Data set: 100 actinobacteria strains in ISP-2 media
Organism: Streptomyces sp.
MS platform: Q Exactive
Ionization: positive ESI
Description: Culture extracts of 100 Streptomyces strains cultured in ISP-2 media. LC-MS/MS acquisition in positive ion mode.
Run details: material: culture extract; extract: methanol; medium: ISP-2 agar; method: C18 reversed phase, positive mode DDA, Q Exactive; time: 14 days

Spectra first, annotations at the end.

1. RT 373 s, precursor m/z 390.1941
107.0854 (5, C8H11+), 118.0320 (10, C4H8NOS+), 121.1011 (3), 122.0269 (100, C3H8NO2S+), 123.1167 (6, C9H15+), 135.0802 (3), 139.0752 (3), 146.0269 (16, C5H8NO2S+), 149.1324 (9, C11H17+), 163.1480 (20, C12H19+), 164.0374 (85, C5H10NO3S+), 173.1323 (6, C13H17+), 191.1428 (20, C13H19O+), 209.1534 (5, C13H21O2+), 284.1676 (10, C15H26NO2S+), 330.1730 (34, C16H28NO4S+ loss of C2H4O2), 331.1761 (3)
2. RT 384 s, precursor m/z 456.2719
123.0416 (4), 137.0572 (3), 155.0103 (70, C3H8O5P+), 315.2528 (100, C18H35O4+), 316.2561 (11), 395.2191 (11, C18H36O7P+ loss of C2H7NO)
3. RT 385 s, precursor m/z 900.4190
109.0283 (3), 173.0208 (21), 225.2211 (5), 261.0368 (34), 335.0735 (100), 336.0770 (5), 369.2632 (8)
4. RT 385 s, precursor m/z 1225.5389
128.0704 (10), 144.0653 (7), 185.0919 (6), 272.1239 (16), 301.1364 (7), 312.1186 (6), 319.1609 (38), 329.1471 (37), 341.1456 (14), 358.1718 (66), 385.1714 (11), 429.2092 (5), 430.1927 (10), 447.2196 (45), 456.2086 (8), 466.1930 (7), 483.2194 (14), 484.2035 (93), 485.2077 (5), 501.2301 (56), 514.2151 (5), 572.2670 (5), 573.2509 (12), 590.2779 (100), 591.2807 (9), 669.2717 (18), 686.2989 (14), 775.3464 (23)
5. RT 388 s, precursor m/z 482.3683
101.0596 (5, C5H9O2+), 101.0961 (8, C6H13O+), 109.0646 (4), 113.0597 (5, C6H9O2+), 115.0753 (45, C6H11O2+), 117.0545 (26, C5H9O3+), 117.0910 (19, C6H13O2+), 118.0579 (4), 121.1010 (3), 123.0414 (4), 123.0803 (6, C8H11O+), 131.0702 (4, C6H11O3+), 155.0103 (15), 157.1223 (100, C9H17O2+), 158.1254 (4), 159.1376 (3), 173.0208 (4), 175.1325 (9, C9H19O3+), 197.0208 (15), 215.1639 (8, C12H23O3+), 249.2211 (4), 253.0473 (3), 341.2684 (32), 342.2723 (6)
6. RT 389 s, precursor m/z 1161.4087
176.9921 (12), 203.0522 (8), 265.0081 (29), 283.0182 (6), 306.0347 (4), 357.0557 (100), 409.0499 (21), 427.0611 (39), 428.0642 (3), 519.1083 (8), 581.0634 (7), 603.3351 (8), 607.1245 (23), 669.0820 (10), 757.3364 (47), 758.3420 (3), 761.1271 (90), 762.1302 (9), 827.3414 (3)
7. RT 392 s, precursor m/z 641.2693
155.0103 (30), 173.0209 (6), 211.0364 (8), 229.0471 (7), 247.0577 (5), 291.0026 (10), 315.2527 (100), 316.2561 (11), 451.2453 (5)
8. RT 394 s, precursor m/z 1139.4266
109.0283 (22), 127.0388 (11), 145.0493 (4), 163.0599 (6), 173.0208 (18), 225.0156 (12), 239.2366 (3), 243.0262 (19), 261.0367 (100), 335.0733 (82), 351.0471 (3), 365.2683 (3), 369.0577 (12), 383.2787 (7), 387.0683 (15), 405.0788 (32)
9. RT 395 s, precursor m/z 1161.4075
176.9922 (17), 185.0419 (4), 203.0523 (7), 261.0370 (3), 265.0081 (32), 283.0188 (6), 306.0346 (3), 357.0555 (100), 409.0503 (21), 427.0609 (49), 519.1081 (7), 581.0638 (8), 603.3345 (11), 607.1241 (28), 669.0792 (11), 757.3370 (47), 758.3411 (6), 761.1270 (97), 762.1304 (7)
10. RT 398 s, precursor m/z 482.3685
101.0962 (8, C6H13O+), 115.0754 (32, C6H11O2+), 117.0910 (18, C6H13O2+), 123.0802 (4), 155.0103 (6), 157.1224 (100, C9H17O2+), 158.1257 (5), 175.1330 (7, C9H19O3+), 215.1642 (6, C12H23O3+), 233.1750 (3), 341.2687 (11), 433.1532 (5)
11. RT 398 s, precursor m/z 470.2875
117.0546 (6, C5H9O3+), 155.0103 (34, C3H8O5P+), 197.0209 (4), 315.2527 (4, C18H35O4+), 329.2686 (100, C19H37O4+), 330.2719 (11)
12. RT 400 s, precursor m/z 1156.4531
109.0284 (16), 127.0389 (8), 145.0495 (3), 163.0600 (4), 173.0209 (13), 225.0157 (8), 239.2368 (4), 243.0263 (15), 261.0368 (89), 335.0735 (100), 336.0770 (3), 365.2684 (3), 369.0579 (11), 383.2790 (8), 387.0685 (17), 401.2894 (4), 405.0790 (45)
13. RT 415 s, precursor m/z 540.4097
101.0596 (4, C5H9O2+), 101.0961 (11, C6H13O+), 107.0854 (4), 109.0647 (5, C7H9O+), 111.0803 (3), 113.0595 (7, C6H9O2+), 115.0753 (46, C6H11O2+), 117.0910 (17, C6H13O2+), 123.0415 (7), 123.0801 (7, C8H11O+), 133.0859 (3), 157.1223 (100, C9H17O2+), 158.1257 (4), 159.1378 (6, C9H19O2+), 175.1327 (7, C9H19O3+), 181.0833 (3), 215.1637 (7, C12H23O3+)
14. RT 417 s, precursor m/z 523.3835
101.0597 (9, C5H9O2+), 101.0959 (10, C6H13O+), 109.0646 (5, C7H9O+), 109.1009 (3), 111.0804 (6, C7H11O+), 113.0596 (10, C6H9O2+), 115.0754 (84, C6H11O2+), 117.0910 (21, C6H13O2+), 121.1008 (3), 123.0413 (7), 123.0803 (11, C8H11O+), 131.0701 (5, C6H11O3+), 139.0751 (3), 157.0860 (5, C8H13O3+), 157.1223 (100, C9H17O2+), 158.1257 (8), 169.0857 (3), 175.1326 (6, C9H19O3+), 179.1062 (3), 195.0027 (6)
15. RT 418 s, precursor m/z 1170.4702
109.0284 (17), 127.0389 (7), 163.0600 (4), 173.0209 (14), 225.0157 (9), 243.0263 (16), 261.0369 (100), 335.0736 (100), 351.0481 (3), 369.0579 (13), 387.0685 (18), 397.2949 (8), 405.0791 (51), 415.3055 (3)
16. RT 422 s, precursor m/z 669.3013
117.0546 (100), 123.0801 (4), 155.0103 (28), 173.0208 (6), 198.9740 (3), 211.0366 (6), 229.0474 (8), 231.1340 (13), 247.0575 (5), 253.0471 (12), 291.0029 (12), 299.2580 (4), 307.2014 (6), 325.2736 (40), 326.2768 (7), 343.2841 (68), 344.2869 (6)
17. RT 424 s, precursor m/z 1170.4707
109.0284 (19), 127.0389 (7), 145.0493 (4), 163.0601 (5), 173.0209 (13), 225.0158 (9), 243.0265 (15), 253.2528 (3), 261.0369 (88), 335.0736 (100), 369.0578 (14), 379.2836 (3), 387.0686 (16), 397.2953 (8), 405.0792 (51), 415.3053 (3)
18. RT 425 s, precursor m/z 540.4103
101.0598 (3), 101.0961 (11, C6H13O+), 111.0804 (3), 113.0596 (6, C6H9O2+), 115.0754 (37, C6H11O2+), 117.0910 (19, C6H13O2+), 119.0854 (3), 123.0418 (7), 123.0803 (8, C8H11O+), 137.0961 (3), 157.1223 (100, C9H17O2+), 158.1257 (7), 159.1377 (5, C9H19O2+), 169.0857 (4), 175.1327 (6, C9H19O3+), 215.1642 (3)
19. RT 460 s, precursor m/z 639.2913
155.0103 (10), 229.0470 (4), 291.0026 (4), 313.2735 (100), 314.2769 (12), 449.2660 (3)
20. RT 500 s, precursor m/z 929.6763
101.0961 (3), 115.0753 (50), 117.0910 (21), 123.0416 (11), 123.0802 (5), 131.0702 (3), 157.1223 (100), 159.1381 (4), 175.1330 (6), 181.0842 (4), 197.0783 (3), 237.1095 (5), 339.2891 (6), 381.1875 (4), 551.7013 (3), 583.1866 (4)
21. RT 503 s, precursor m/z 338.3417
100.0757 (15, C5H10NO+), 107.0854 (15, C8H11+), 109.1012 (33, C8H13+), 111.0804 (19), 111.1168 (32, C8H15+), 114.0913 (16, C6H12NO+), 121.1012 (34, C9H13+), 123.0415 (17), 123.0803 (11), 123.1168 (26, C9H15+), 125.0208 (10), 125.0961 (12, C8H13O+), 125.1324 (11), 128.1070 (17, C7H14NO+), 135.1168 (39, C10H15+), 137.0571 (10), 137.1322 (13, C10H17+), 139.1117 (12, C9H15O+), 142.1225 (11, C8H16NO+), 149.1326 (34, C11H17+), 151.1481 (11), 163.1484 (14, C12H19+), 177.1635 (11, C13H21+), 209.0784 (37), 297.1308 (12), 303.3043 (50, C22H39+ loss of H2O + NH3), 321.3154 (50, C22H41O+ loss of NH3), 338.3416 (100, C22H44NO+ precursor)
22. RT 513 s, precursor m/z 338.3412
100.0756 (14), 107.0854 (10), 109.1012 (27, C8H13+), 111.0804 (15), 111.1168 (33, C8H15+), 114.0913 (19, C6H12NO+), 121.1013 (18, C9H13+), 123.0803 (9), 123.1166 (21, C9H15+), 125.0961 (13), 125.1324 (12, C9H17+), 128.1070 (22, C7H14NO+), 135.1167 (32, C10H15+), 137.1323 (15, C10H17+), 139.1116 (13, C9H15O+), 142.1227 (13, C8H16NO+), 149.1325 (31, C11H17+), 163.1478 (17, C12H19+), 177.1639 (12, C13H21+), 191.1793 (8), 205.1950 (9), 209.0784 (27), 223.0941 (10), 265.1044 (9), 298.3101 (8), 303.3045 (65, C22H39+ loss of H2O + NH3), 321.3149 (62, C22H41O+ loss of NH3), 338.3416 (100, C22H44NO+ precursor)
23. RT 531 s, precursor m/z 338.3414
100.0755 (11, C5H10NO+), 107.0854 (8, C8H11+), 109.1012 (25, C8H13+), 111.0803 (16), 111.1168 (25, C8H15+), 114.0912 (21, C6H12NO+), 121.1010 (30, C9H13+), 123.1166 (22, C9H15+), 125.0961 (10, C8H13O+), 125.1323 (10), 128.1068 (13, C7H14NO+), 135.1167 (25, C10H15+), 137.1326 (8, C10H17+), 139.1114 (7, C9H15O+), 149.1325 (37, C11H17+), 151.1480 (8), 156.1384 (6, C9H18NO+), 163.1481 (15, C12H19+), 170.1536 (6, C10H20NO+), 177.1638 (13, C13H21+), 205.1946 (9), 212.2010 (7, C13H26NO+), 219.2108 (9), 221.2258 (7), 303.3045 (45, C22H39+ loss of H2O + NH3), 321.3150 (46, C22H41O+ loss of NH3), 322.3184 (6), 338.3414 (100, C22H44NO+ precursor)

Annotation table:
1 (390.1941): Ion C18H32NO6S+, likely [M+H]+ of C18H31NO6S; structure open. Class: Carboxylic acids and derivatives. (p = 0.98)
2 (456.2719): The ion is C20H43NO8P+. Class: Glycerophospholipids. (p = 1.00)
3 (900.4190): Not annotated.
4 (1225.5389): Unknown.
5 (482.3683): Ion C24H52NO8+, likely [M+NH4]+ of C24H48O8; structure open. Class: Organooxygen compounds. (p = 0.92).
Chance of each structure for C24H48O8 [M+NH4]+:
- C=CCOCC(C)OCC(C)OCC(C)OCC(C)OCC(C)OCC(C)OCC(C)O (in silico) 17%
- none of these 83%
6 (1161.4087): Unknown.
7 (641.2693): Unknown.
8 (1139.4266): No confident match or formula.
9 (1161.4075): Unknown.
10 (482.3685): Ion C24H52NO8+, likely [M+NH4]+ of C24H48O8; structure open. Class: Organooxygen compounds. (p = 0.96).
Chance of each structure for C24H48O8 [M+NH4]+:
- C=CCOCC(C)OCC(C)OCC(C)OCC(C)OCC(C)OCC(C)OCC(C)O (in silico) 17%
- none of these 83%
11 (470.2875): The ion is C21H45NO8P+. Class: Glycerophospholipids. (p = 1.00)
12 (1156.4531): Unassigned.
13 (540.4097): Ion C27H58NO9+, likely [M+NH4]+ of C27H54O9; structure open. Class: Organooxygen compounds.
Chance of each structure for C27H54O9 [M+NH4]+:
- C=CCOCC(C)OCC(C)OCC(C)OCC(C)OCC(C)OCC(C)OCC(C)OCC(C)O (in silico) 14%
- C=CCOC(C)COC(C)COC(C)COC(C)COC(C)COC(C)COC(C)COC(C)CO (in silico) 4%
- none of these 82%
14 (523.3835): The ion is C27H55O9+. This ion alone may not settle the call.
15 (1170.4702): No confident match or formula.
16 (669.3013): Unknown.
17 (1170.4707): No confident match or formula.
18 (540.4103): Ion C27H58NO9+, likely [M+NH4]+ of C27H54O9; structure open. Class: Organooxygen compounds.
Chance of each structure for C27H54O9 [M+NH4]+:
- C=CCOCC(C)OCC(C)OCC(C)OCC(C)OCC(C)OCC(C)OCC(C)OCC(C)O (in silico) 14%
- C=CCOC(C)COC(C)COC(C)COC(C)COC(C)COC(C)COC(C)COC(C)CO (in silico) 4%
- none of these 82%
19 (639.2913): Unassigned.
20 (929.6763): Unassigned.
21 (338.3417): Tentative: FA 22:1 amide (C22H43NO, [M+H]+). Belongs to fatty acid amide.
22 (338.3412): [M+H]+ of C22H43NO. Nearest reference: FA 22:1 amide; the fit is partial. Double-bond position and branching are not determined. Belongs to fatty acid amide.
23 (338.3414): Level 3: C22H43NO | [M+H]+ | FA 22:1 amide or isomer. Belongs to fatty acid amide.
